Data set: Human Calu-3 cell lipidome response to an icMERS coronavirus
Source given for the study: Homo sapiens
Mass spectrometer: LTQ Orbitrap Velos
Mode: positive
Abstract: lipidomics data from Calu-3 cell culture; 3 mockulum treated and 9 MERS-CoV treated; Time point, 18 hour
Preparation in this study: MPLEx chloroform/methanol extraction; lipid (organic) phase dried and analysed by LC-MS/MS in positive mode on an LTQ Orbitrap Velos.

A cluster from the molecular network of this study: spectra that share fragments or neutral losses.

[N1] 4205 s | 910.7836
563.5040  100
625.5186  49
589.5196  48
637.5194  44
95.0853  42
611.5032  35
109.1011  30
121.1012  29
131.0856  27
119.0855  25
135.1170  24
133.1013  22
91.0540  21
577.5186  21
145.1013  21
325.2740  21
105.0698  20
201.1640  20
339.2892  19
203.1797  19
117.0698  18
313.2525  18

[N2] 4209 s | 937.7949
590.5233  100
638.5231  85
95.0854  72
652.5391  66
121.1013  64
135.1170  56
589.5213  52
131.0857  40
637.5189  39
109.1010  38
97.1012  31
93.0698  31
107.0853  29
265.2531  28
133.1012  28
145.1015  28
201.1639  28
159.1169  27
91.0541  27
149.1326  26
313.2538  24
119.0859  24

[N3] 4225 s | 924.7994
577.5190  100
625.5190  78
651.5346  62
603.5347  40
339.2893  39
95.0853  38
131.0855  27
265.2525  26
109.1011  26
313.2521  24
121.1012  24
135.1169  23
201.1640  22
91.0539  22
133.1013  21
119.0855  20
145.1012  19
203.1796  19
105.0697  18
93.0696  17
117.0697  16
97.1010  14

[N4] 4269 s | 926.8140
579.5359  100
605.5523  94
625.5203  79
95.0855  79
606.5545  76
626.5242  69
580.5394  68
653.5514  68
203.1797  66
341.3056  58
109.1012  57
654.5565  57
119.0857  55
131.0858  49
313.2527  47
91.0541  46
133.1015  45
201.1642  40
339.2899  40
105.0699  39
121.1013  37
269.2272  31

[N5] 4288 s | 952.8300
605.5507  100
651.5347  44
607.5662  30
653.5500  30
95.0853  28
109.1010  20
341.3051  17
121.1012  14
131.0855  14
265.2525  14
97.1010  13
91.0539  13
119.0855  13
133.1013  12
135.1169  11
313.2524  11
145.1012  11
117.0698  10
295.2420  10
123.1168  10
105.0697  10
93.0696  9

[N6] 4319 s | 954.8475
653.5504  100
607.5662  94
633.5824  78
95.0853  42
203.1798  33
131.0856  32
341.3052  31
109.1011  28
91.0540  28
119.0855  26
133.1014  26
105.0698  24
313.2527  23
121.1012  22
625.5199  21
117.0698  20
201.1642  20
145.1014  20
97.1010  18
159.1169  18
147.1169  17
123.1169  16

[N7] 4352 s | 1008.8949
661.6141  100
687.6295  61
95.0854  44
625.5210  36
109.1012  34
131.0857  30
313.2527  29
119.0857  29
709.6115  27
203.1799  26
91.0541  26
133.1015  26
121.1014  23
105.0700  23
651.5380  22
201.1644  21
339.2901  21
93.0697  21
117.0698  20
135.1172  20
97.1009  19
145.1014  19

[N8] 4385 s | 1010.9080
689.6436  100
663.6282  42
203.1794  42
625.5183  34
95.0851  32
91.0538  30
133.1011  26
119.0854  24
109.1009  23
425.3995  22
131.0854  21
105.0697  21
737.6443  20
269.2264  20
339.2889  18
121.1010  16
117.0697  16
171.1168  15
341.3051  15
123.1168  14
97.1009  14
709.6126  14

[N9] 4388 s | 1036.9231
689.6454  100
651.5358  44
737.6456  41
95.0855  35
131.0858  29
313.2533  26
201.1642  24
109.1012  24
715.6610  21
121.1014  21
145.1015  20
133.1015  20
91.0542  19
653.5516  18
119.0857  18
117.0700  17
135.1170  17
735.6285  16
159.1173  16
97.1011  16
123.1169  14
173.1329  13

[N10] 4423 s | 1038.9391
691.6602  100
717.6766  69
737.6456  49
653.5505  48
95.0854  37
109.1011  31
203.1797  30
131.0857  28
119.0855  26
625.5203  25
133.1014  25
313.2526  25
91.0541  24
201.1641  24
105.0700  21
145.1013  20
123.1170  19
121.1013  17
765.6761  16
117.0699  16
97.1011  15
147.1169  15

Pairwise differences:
N3 to N9: +112.1237, +C8H16
N3 to N7: +84.0955, +C6H12
N1 to N3: +14.0159, +CH2
N3 to N5: +28.0306, +C2H4
N3 to N10: +114.1396, +C8H18
N6 to N7: +54.0474, +C4H6
N7 to N8: +2.0131, +H2
N4 to N7: +82.0809, +C6H10
N1 to N2: +27.0113, +CHN

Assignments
N3: Lipid: TG 56:6 (C59H102O6, [M+NH4]+).
N9: Tentative composition C67H122NO6+.
N7: triacylglycerol; TG 62:6; C65H114O6; [M+NH4]+. Sum composition; the individual chains are not resolved.
N1: [M+NH4]+ of TG 55:6, C58H100O6 (rule-based lipid annotation).
N5: [M+NH4]+ of TG 58:6, C61H106O6 (rule-based lipid annotation).
N10: C67H124NO6+; most likely C67H120O6 as [M+NH4]+. No structure assigned. Likely class: Glycerolipids.
N6: Lipid: TG 58:5 (C61H108O6, [M+NH4]+). Sum composition; the individual chains are not resolved.
N8: [M+NH4]+ of TG 62:5, C65H116O6 (rule-based lipid annotation). Only the total of carbons and double bonds is known.
N4: Lipid: TG 56:5 (C59H104O6, [M+NH4]+).
N2: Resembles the [M+NH4]+ spectrum of TG 57:7 (m/z 936.8015); the precursor differs by +N -CH. Formula C59H101NO6, [M+NH4]+. The formula is firmer than the structure.
